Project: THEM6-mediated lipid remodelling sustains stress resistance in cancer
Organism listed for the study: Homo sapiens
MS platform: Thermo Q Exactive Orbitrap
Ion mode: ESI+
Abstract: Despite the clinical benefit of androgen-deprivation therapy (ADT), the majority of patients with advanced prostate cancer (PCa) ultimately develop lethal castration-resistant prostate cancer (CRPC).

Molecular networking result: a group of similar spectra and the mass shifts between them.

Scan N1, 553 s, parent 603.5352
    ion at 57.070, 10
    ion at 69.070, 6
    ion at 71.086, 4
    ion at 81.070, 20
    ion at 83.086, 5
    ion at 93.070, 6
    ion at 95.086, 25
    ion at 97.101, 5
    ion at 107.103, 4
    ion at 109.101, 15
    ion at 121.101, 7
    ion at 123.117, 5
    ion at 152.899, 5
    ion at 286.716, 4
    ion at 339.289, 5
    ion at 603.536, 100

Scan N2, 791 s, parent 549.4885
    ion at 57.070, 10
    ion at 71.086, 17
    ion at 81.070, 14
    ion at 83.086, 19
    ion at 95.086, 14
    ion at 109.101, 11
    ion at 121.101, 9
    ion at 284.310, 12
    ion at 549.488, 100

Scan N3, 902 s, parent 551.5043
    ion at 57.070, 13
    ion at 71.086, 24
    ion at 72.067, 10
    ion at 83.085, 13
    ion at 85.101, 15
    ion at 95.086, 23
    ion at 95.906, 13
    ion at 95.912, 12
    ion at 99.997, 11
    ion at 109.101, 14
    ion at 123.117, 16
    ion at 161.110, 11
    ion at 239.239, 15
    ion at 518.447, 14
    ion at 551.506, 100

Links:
N1 - N2: 54.047 (+C4H6)
N3 - N2: 2.016 (+H2)

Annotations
N2: C35H65O4+; most likely C35H66O5 as [M+H-H2O]+. No structure assigned. Class: Glycerolipids.
N1: Composition C39H71O4+; not identified further. Class: Glycerolipids.
N3: Assigned ions: 123.117 C9H15+, 95.086 C7H11+, 85.101 C6H13+, 71.086 C5H11+. Composition C35H67O4+; not identified further. Class: Glycerolipids. (p = 0.97)
